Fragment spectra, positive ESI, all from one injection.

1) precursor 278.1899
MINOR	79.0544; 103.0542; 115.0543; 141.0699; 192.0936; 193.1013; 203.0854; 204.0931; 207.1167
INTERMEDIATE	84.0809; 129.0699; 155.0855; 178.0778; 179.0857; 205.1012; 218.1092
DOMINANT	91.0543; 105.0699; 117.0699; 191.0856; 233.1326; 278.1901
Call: [M+H]+, C20H23N, CN(C)CCC=C1c2ccccc2CCc2ccccc21, Amitriptyline [level 2]. (Benzenoids > Dibenzocycloheptenes). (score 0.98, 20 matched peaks). Elutes at 541 s.

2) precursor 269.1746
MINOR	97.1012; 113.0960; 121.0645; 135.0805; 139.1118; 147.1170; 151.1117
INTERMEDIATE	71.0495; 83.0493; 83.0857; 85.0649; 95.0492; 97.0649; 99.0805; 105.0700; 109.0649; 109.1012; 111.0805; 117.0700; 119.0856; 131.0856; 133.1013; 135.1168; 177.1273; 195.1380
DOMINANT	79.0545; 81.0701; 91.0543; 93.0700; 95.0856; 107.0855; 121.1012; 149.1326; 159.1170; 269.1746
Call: The ion is C15H25O4+. Estimated probability 1.00. Elutes at 536 s.

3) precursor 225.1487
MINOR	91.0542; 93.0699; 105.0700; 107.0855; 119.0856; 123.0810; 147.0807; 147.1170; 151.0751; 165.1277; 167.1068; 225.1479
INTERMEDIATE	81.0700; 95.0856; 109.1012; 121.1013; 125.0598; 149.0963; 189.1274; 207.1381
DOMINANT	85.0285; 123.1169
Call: The ion is C13H21O3+. Estimated probability 1.00. Elutes at 532 s.

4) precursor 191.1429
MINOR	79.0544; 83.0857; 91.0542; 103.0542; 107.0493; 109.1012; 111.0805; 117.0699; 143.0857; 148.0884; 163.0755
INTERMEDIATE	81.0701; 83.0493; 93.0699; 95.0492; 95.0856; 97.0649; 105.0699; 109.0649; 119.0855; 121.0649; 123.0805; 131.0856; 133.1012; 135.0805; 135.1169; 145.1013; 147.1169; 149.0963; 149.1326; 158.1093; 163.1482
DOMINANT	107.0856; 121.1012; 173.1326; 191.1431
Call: The ion is C13H19O+. Estimated probability 1.00. Elutes at 525 s.

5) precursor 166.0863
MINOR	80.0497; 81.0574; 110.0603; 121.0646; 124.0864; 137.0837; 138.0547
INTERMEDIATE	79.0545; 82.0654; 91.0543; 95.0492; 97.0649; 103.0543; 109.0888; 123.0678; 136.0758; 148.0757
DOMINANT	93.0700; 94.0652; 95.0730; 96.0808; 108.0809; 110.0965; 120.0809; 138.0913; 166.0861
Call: The ion is C9H12NO2+. Estimated probability 1.00. Elutes at 539 s.

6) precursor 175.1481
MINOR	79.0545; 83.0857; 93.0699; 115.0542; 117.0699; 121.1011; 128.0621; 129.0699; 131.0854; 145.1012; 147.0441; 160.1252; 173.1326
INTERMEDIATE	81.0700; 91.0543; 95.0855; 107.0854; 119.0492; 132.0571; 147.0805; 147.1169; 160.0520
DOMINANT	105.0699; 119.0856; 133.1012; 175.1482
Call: The ion is C13H19+. Estimated probability 1.00. Elutes at 528 s.
Ranked candidates for C13H20O [M+H-H2O]+: 2,5,5-trimethyl-1,3,6,7-tetrahydronaphthalen-2-ol, CC1(O)CC=C2C(=CCCC2(C)C)C1: 12%; CC1=CC2=CC(O)CC(C)(C)C2CC1 (in silico): 3%; other: 85%

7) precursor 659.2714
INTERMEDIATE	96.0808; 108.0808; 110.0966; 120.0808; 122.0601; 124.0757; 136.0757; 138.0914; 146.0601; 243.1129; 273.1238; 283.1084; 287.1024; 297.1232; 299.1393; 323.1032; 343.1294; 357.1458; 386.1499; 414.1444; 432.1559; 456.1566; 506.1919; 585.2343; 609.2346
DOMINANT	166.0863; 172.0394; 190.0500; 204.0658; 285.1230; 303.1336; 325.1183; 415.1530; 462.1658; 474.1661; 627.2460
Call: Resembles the [M+H]+ spectrum of Ep-PxB-6 (C=CC1=C(C)C(=Cc2[nH]c(C3c4[nH]c(Cc5[nH]c(C=O)c(C)c5CCO)c(C)c4C(=O)C3C(=O)OC)c(CCC(=O)O)c2C)NC1=O, m/z 643.2762); the precursor differs by +O. Likely C35H38N4O9, observed as [M+H]+. Suggests an extra oxygen (hydroxylated or oxidized form). The scaffold is a hypothesis. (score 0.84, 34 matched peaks). Elutes at 537 s.

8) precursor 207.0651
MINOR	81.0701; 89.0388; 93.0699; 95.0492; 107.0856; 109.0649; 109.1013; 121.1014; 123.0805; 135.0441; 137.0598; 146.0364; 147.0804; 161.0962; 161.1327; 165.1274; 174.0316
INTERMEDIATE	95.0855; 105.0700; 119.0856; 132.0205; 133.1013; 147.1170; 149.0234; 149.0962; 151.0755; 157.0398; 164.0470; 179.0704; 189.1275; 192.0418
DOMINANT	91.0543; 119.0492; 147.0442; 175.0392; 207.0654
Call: The ion is C11H11O4+. Likely class: Cinnamic acids and derivatives. Estimated probability 1.00. Elutes at 529 s.

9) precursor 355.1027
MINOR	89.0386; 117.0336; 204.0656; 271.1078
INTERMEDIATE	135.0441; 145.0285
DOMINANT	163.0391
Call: Neutral formula C16H18O9 ([M+H]+); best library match Chlorogenic Acid, SMILES O(C(=O)C=Cc1ccc(O)c(O)c1)C1CC(O)(C(=O)O)CC(O)C1O. The isomer Cryptochlorogenic acid (O=C(C=Cc1ccc(O)c(O)c1)OC1C(O)CC(O)(C(=O)O)CC1O) fits about as well. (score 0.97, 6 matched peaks). Elutes at 541 s.

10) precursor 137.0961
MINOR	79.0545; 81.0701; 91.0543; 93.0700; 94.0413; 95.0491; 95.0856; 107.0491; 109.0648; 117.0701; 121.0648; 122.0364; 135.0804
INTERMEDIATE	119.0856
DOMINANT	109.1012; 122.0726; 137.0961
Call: The ion is C9H13O+. Estimated probability 1.00. Elutes at 527 s.

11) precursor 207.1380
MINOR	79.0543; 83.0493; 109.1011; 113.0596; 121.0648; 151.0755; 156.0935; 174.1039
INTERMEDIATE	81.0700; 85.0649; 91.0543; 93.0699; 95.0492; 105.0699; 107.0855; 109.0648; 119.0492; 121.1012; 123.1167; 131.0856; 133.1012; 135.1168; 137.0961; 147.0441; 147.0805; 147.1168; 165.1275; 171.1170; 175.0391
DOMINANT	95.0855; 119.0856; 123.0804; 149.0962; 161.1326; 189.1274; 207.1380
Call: The ion is C13H19O2+. Estimated probability 1.00. Elutes at 545 s.
Ranked candidates for C13H18O2 [M+H]+: 4-Oxo-b-ionone, CC(=O)C=CC1=C(C)C(=O)CCC1(C)C: 8%; 3,5,5-trimethyl-4-[(E)-3-oxobut-1-enyl]cyclohex-2-en-1-one, CC(=O)C=CC1C(C)=CC(=O)CC1(C)C: 5%; other: 87%

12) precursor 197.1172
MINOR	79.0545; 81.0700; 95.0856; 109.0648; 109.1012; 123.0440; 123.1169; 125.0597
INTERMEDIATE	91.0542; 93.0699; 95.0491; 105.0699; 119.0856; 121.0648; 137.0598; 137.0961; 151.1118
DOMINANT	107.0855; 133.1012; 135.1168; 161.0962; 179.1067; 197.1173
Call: [M+H]+ of Loliolide (C11H16O3); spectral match. CC1(C)CC(O)CC2(C)OC(=O)C=C12. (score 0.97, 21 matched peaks). Elutes at 545 s.

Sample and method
Source: Solanum lycopersicum
Instrument: Q Exactive
Study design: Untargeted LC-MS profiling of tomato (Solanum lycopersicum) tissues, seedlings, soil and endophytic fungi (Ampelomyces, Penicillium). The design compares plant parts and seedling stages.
This injection: material: Seedling; extract: methanol-water (1:1); method: Scherzo column, positive ESI, Q Exactive; time: 3 days post planting
Study: Tomato Endophyte Positive Mode
